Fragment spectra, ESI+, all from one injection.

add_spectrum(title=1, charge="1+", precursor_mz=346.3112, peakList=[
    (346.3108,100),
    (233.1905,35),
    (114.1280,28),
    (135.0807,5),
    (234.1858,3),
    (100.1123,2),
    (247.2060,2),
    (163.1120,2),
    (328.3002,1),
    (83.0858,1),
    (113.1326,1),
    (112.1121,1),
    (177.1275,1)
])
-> C23H40NO+; most likely C23H39NO as [M+H]+. No structure assigned. Elutes at 9.6 min.
Assigned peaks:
  346.3108 = C23H40NO+ precursor
  247.2060 = C17H27O+ (C6H13N lost)
  234.1858 = C15H24NO+ (C8H16 lost)
  233.1905 = C16H25O+ (C7H15N lost)
  163.1120 = C11H15O+ (C12H25N lost)
  135.0807 = C9H11O+
  114.1280 = C7H16N+
  100.1123 = C6H14N+

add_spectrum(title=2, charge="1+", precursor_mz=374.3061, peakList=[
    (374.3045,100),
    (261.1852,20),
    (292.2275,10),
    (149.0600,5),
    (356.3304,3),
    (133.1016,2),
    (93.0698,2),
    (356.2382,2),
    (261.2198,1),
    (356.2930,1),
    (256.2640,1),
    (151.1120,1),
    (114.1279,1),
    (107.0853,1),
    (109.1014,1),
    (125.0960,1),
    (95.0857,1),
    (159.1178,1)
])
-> Composition C24H40NO2+; not identified further. Elutes at 9.6 min.
Assigned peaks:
  374.3045 = C24H40NO2+ precursor
  292.2275 = C18H30NO2+ (C6H10 lost)
  261.1852 = C17H25O2+ (C7H15N lost)
  256.2640 = C16H34NO+ (C8H6O lost)
  149.0600 = C9H9O2+
  133.1016 = C10H13+
  93.0698 = C7H9+

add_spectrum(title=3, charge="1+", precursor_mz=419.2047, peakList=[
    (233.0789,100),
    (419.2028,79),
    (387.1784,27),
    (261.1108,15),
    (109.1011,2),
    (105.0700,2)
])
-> C21H32NaO7+; most likely C21H32O7 as [M+Na]+. No structure assigned. Elutes at 9.6 min.
Assigned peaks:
  419.2028 = C21H32NaO7+ precursor
  387.1784 = C20H28NaO6+ (CH4O lost)
  261.1108 = C13H18NaO4+ (C8H14O3 lost)
  233.0789 = C11H14NaO4+ (C10H18O3 lost)

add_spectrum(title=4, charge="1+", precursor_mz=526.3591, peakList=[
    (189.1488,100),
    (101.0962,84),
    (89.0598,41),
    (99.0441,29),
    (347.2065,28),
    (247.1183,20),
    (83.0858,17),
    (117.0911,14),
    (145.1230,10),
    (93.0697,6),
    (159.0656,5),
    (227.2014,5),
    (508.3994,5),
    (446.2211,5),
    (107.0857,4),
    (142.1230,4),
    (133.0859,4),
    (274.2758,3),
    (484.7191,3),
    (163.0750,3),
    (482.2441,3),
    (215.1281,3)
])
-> C25H52NO10+; most likely C25H48O10 as [M+NH4]+. No structure assigned. Elutes at 10.1 min.
Assigned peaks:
  247.1183 = C11H19O6+
  227.2014 = C14H27O2+
  189.1488 = C10H21O3+
  159.0656 = C7H11O4+
  145.1230 = C8H17O2+
  133.0859 = C6H13O3+
  117.0911 = C6H13O2+
  107.0857 = C8H11+
  101.0962 = C6H13O+
  99.0441 = C5H7O2+
  93.0697 = C7H9+
  89.0598 = C4H9O2+
  83.0858 = C6H11+
Possible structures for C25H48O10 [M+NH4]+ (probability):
  bis[2-[2-(2-butoxyethoxy)ethoxy]ethyl] pentanedioate, CCCCOCCOCCOCCOC(=O)CCCC(=O)OCCOCCOCCOCCCC (18%)
  none of these (82%)

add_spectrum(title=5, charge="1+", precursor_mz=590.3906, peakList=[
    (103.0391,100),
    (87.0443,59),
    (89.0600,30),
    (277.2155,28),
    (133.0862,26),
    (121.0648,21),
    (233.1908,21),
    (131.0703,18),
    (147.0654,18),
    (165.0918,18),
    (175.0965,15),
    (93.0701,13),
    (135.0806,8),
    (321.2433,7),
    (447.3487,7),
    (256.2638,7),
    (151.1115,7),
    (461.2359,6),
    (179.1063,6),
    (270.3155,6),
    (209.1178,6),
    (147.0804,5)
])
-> C30H56NO10+; most likely C30H52O10 as [M+NH4]+. No structure assigned. Class: Benzene and substituted derivatives. Elutes at 10.4 min.
Assigned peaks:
  447.3487 = C28H47O4+ (C2H9NO6 lost)
  321.2433 = C20H33O3+
  277.2155 = C18H29O2+
  270.3155 = C18H40N+
  256.2638 = C16H34NO+
  233.1908 = C16H25O+
  209.1178 = C12H17O3+
  179.1063 = C11H15O2+
  175.0965 = C8H15O4+
  165.0918 = C10H13O2+
  151.1115 = C10H15O+
  147.0804 = C10H11O+
  147.0654 = C6H11O4+
  135.0806 = C9H11O+
  133.0862 = C6H13O3+
  131.0703 = C6H11O3+
  121.0648 = C8H9O+
  103.0391 = C4H7O3+
  93.0701 = C7H9+
  89.0600 = C4H9O2+
  87.0443 = C4H7O2+
Possible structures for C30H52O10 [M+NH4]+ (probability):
  CC(C)(C)CC(C)(C)c1ccc(OCCOCCOCCOCCOCCOCCOCCOCC(=O)O)cc1 (in silico) (18%)
  CCCCCCCCc1ccc(OCCOCCOCCOCCOCCOCCOCCOCC(=O)O)cc1 (7%)
  none of these (75%)

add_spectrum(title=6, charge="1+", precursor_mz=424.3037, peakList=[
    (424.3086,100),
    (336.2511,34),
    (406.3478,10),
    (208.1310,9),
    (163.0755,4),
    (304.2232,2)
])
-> Composition C22H43NNaO5+; not identified further. Elutes at 10.5 min.
Assigned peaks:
  424.3086 = C22H43NNaO5+ precursor
  336.2511 = C18H35NNaO3+ (C4H8O2 lost)
  208.1310 = C10H19NNaO2+
  163.0755 = C10H11O2+

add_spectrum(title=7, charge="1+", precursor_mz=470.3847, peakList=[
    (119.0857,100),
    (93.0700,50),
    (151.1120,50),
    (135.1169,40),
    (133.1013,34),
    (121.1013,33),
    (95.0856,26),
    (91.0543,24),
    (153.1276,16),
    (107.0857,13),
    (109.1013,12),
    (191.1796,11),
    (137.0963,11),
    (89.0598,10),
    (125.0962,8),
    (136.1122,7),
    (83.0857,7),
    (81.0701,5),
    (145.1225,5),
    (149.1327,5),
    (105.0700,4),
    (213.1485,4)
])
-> Best ion formula, uncertain: C27H52NO5+. Elutes at 10.9 min.
Assigned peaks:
  191.1796 = C14H23+
  153.1276 = C10H17O+
  151.1120 = C10H15O+
  149.1327 = C11H17+
  145.1225 = C8H17O2+
  137.0963 = C9H13O+
  135.1169 = C10H15+
  133.1013 = C10H13+
  125.0962 = C8H13O+
  121.1013 = C9H13+
  119.0857 = C9H11+
  109.1013 = C8H13+
  107.0857 = C8H11+
  95.0856 = C7H11+
  93.0700 = C7H9+
  91.0543 = C7H7+
  83.0857 = C6H11+
  81.0701 = C6H9+

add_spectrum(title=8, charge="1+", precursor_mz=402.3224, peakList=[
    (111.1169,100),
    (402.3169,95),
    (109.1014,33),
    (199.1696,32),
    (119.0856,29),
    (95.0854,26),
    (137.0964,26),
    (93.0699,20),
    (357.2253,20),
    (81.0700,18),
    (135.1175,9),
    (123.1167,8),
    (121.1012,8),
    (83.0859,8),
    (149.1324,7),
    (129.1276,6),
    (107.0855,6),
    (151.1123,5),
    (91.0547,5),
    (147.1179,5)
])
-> Best ion formula, uncertain: C22H44NO5+. Elutes at 11.0 min.
Assigned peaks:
  199.1696 = C12H23O2+
  151.1123 = C10H15O+
  149.1324 = C11H17+
  147.1179 = C11H15+
  137.0964 = C9H13O+
  135.1175 = C10H15+
  129.1276 = C8H17O+
  123.1167 = C9H15+
  121.1012 = C9H13+
  119.0856 = C9H11+
  111.1169 = C8H15+
  109.1014 = C8H13+
  107.0855 = C8H11+
  95.0854 = C7H11+
  93.0699 = C7H9+
  91.0547 = C7H7+
  83.0859 = C6H11+
  81.0700 = C6H9+

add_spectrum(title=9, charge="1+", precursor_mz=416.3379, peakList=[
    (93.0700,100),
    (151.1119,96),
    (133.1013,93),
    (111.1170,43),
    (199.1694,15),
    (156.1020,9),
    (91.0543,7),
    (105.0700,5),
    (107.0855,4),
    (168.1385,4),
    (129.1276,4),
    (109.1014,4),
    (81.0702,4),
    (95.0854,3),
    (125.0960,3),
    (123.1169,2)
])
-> Formula only (level 4): ion C23H46NO5+; adduct uncertain. Elutes at 11.0 min.
Assigned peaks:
  199.1694 = C12H23O2+
  168.1385 = C10H18NO+
  156.1020 = C8H14NO2+
  151.1119 = C10H15O+
  133.1013 = C10H13+
  129.1276 = C8H17O+
  111.1170 = C8H15+
  109.1014 = C8H13+
  107.0855 = C8H11+
  105.0700 = C8H9+
  93.0700 = C7H9+
  91.0543 = C7H7+

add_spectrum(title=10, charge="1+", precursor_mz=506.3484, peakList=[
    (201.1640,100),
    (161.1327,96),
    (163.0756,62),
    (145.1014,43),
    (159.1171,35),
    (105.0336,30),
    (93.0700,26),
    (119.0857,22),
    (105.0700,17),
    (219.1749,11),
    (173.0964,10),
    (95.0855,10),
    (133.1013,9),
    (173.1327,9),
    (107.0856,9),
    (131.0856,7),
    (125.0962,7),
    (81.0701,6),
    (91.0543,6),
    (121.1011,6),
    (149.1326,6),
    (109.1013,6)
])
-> Composition C29H48NO6+; not identified further. Elutes at 11.0 min.
Assigned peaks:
  219.1749 = C15H23O+
  201.1640 = C15H21+
  173.1327 = C13H17+
  173.0964 = C12H13O+
  163.0756 = C10H11O2+
  161.1327 = C12H17+
  159.1171 = C12H15+
  149.1326 = C11H17+
  145.1014 = C11H13+
  133.1013 = C10H13+
  131.0856 = C10H11+
  125.0962 = C8H13O+
  121.1011 = C9H13+
  119.0857 = C9H11+
  109.1013 = C8H13+
  107.0856 = C8H11+
  105.0700 = C8H9+
  105.0336 = C7H5O+
  95.0855 = C7H11+
  93.0700 = C7H9+
  91.0543 = C7H7+
  81.0701 = C6H9+

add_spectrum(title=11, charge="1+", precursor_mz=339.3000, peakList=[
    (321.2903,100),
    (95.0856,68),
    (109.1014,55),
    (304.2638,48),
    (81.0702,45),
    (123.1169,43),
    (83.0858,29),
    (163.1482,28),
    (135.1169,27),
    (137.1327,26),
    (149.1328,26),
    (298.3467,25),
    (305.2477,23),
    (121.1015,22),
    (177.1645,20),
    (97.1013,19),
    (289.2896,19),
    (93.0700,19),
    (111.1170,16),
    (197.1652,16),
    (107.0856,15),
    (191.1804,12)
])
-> C20H39N2O2+; most likely C20H38N2O2 as [M+H]+. No structure assigned. Elutes at 11.2 min.
Assigned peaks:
  321.2903 = C20H37N2O+ (H2O lost)
  304.2638 = C20H34NO+ (H2O + NH3 lost)
  197.1652 = C11H21N2O+ (C9H18O lost)
  191.1804 = C14H23+ (C6H16N2O2 lost)
  177.1645 = C13H21+ (C7H18N2O2 lost)
  163.1482 = C12H19+ (C8H20N2O2 lost)
  149.1328 = C11H17+ (C9H22N2O2 lost)
  137.1327 = C10H17+
  135.1169 = C10H15+
  123.1169 = C9H15+
  121.1015 = C9H13+
  111.1170 = C8H15+
  109.1014 = C8H13+
  107.0856 = C8H11+
  97.1013 = C7H13+
  95.0856 = C7H11+
  93.0700 = C7H9+
  83.0858 = C6H11+
  81.0702 = C6H9+

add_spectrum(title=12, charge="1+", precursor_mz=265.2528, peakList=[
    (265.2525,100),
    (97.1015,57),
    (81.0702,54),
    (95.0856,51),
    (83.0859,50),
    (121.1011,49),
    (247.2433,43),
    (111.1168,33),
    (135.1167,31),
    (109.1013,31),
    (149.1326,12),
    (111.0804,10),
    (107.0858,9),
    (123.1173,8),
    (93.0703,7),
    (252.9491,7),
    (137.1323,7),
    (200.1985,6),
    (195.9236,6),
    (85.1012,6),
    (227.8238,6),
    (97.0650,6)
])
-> Composition C18H33O+; not identified further. Elutes at 11.2 min.
Assigned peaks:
  265.2525 = C18H33O+ precursor
  247.2433 = C18H31+ (H2O lost)
  149.1326 = C11H17+ (C7H16O lost)
  137.1323 = C10H17+ (C8H16O lost)
  135.1167 = C10H15+ (C8H18O lost)
  123.1173 = C9H15+ (C9H18O lost)
  121.1011 = C9H13+ (C9H20O lost)
  111.1168 = C8H15+ (C10H18O lost)
  111.0804 = C7H11O+ (C11H22 lost)
  109.1013 = C8H13+ (C10H20O lost)
  107.0858 = C8H11+ (C10H22O lost)
  97.1015 = C7H13+ (C11H20O lost)
  97.0650 = C6H9O+ (C12H24 lost)
  95.0856 = C7H11+ (C11H22O lost)
  93.0703 = C7H9+ (C11H24O lost)
  85.1012 = C6H13+ (C12H20O lost)
  83.0859 = C6H11+ (C12H22O lost)
  81.0702 = C6H9+ (C12H24O lost)

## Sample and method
Source given for the study: environmental samples
Mass spectrometer: Q Exactive
Sample: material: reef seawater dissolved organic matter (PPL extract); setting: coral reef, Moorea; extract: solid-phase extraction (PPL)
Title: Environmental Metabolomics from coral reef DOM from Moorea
